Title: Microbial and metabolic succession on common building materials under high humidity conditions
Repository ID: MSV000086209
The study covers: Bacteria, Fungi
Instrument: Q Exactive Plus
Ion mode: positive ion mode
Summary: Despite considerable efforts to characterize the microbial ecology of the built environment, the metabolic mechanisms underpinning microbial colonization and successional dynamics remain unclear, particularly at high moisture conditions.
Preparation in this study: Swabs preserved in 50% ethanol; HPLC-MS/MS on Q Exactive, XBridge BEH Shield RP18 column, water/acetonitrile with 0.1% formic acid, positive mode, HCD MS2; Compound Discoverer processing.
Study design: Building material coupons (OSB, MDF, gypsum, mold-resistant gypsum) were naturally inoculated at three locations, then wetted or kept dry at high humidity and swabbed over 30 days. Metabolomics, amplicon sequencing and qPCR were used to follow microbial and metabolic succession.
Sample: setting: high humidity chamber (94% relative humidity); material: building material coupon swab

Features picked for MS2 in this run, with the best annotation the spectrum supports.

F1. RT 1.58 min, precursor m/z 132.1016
strong (>30%): 86.097 [C5H12N+ (loss of CH2O2)] 61.040 72.938
medium (5-30%): 113.964 90.948 69.070 [C5H9+ (loss of CH5NO2)] 105.070 132.102 [C6H14NO2+ precursor]
weak (<5%): 69.034 [C4H5O+ (loss of C2H9NO)] 86.060 [C4H8NO+ (loss of C2H6O)] 87.100 73.065 60.045 87.044
Which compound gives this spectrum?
Ion C6H14NO2+, likely [M+H]+ of C6H13NO2; structure open. (p = 0.98).
Structure candidates for C6H13NO2 [M+H]+, most likely first: Leucine, CC(C)CC(N)C(=O)O 0.25 | Isoleucine, CCC(C)C(N)C(=O)O 0.11 | Norleucine, CCCCC(N)C(=O)O 0.03 | not listed 0.61

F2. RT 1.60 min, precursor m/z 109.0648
strong (>30%): 109.065 [C7H9O+ precursor]
medium (5-30%): 81.070 [C6H9+ (loss of CO)] 94.042 [C6H6O+•] 91.055 [C7H7+ (loss of H2O)] 81.034 [C5H5O+ (loss of C2H4)] 72.938 107.049 67.055 [C5H7+ (loss of C2H2O)] 79.055 [C6H7+ (loss of CH2O)]
weak (<5%): 90.948 65.039 [C5H5+ (loss of C2H4O)] 53.039 [C4H5+ (loss of C3H4O)] 88.005
Best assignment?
Ion formula C7H9O+; adduct and structure open. (p = 1.00)

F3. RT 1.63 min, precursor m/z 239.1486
strong (>30%): 89.060 [C4H9O2+] 105.034 [C7H5O+] 163.075 133.086 [C6H13O3+] 59.050 [C3H7O+]
medium (5-30%): 195.122 [C8H19O5+ (loss of C2H4O)] 109.028 [C6H5O2+] 127.039 [C6H7O3+] 187.060 134.096 205.071 85.029 [C4H5O2+] 97.029 [C5H5O2+] 239.150 [C10H23O6+ precursor]
What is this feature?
Ion C10H23O6+, likely [M+H]+ of C10H22O6; structure open. (p = 0.95).
Structure candidates for C10H22O6 [M+H]+, most likely first: pentaethylene glycol, OCCOCCOCCOCCOCCO 0.20 | not listed 0.80

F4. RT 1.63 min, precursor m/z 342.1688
strong (>30%): 297.111 [C18H17O4+ (loss of C2H7N)] 85.029 [C4H5O2+] 342.168 [C20H24NO4+ precursor] 58.066 [C3H8N+] 265.086 [C17H13O3+ (loss of C3H11NO)] 127.039 [C6H7O3+]
medium (5-30%): 97.029 [C5H5O2+] 145.049 [C6H9O4+] 69.034 [C4H5O+] 163.060 298.117 266.090 99.045 [C5H7O2+] 282.089
What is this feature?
Level 4: C20H24NO4+.

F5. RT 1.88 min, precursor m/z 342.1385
strong (>30%): 85.029 [C4H5O2+] 127.039 [C6H7O3+] 69.034 [C4H5O+] 145.050 [C6H9O4+] 97.029 [C5H5O2+]
medium (5-30%): 297.113 99.045 [C5H7O2+] 113.060 [C6H9O2+] 163.061 [C6H11O5+] 61.029 [C2H5O2+] 159.065 [C7H11O4+] 163.076 [C10H11O2+] 58.066 81.034 [C5H5O+]
Identity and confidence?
Ion C12H24NO10+, likely [M+NH4]+ of C12H20O10; structure open. (p = 0.95).
Structure candidates for C12H20O10 [M+NH4]+, most likely first: bis-fructose 2',1:2,1'-dianhydride, OCC1OC2(COC3(CO2)OC(CO)C(O)C3O)C(O)C1O 0.11 | OCC1OC(O)C(O)C(O)C1OC1OC2COC(C2O)C1O 0.10 | OCC1OC2OCC3(OCC(O)C(O)C3O)OC2C(O)C1O 0.10 | OCC1OC2OC3C(OC(CO)C(O)C3O)OC2C(O)C1O 0.10 | OCC1OC2OCC3(OC(CO)C(O)C3O)OC2C(O)C1O 0.09 | not listed 0.50

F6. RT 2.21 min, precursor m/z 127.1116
strong (>30%): 81.070 [C6H9+ (loss of C2H6O)] 109.101 [C8H13+ (loss of H2O)] 109.028 81.034 109.065 67.055 [C5H7+ (loss of C3H8O)]
medium (5-30%): 85.065 [C5H9O+ (loss of C3H6)] 83.086 [C6H11+ (loss of C2H4O)] 83.049 [C5H7O+ (loss of C3H8)] 71.050 [C4H7O+ (loss of C4H8)] 79.055 [C6H7+ (loss of C2H8O)] 69.070 [C5H9+ (loss of C3H6O)] 85.029 72.938
Which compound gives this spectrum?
Ion formula C8H15O+; adduct and structure open. (p = 1.00)

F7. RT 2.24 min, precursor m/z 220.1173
strong (>30%): 139.075 [C8H11O2+ (loss of CH7NO3)] 167.071 [C9H11O3+ (loss of 2 H2O + NH3)]
medium (5-30%): 185.081 [C9H13O4+ (loss of H2O + NH3)] 81.001 111.081 [C7H11O+] 121.065 [C8H9O+ (loss of CH9NO4)] 205.159 93.070 [C7H9+] 121.102 57.071 [C4H9+] 105.034 [C7H5O+] 141.055 [C7H9O3+ (loss of C2H9NO2)] 188.829 198.942
Annotation?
Ion C9H18NO5+, likely [M+NH4]+ of C9H14O5; structure open. (p = 0.94).
Structure candidates for C9H14O5 [M+NH4]+, most likely first: 5-oxononanedioic acid, O=C(O)CCCC(=O)CCCC(=O)O 0.06 | 4-oxononanedioic acid, O=C(O)CCCCC(=O)CCC(=O)O 0.05 | not listed 0.89

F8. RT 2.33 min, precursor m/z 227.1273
strong (>30%): 141.091 [C8H13O2+ (loss of C4H6O2)] 114.091 113.964 55.055 [C4H7+] 87.045 [C4H7O2+] 135.117 [C10H15+ (loss of C2H4O4)] 153.127 [C10H17O+ (loss of C2H2O3)]
medium (5-30%): 149.132 [C11H17+ (loss of CH2O4)] 93.070 [C7H9+] 107.086 [C8H11+] 95.086 [C7H11+] 109.101 [C8H13+] 69.034 [C4H5O+] 149.060 [C9H9O2+ (loss of C3H10O2)]
Identity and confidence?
Ion C12H19O4+, likely [M+H]+ of C12H18O4; structure open. (p = 0.92)
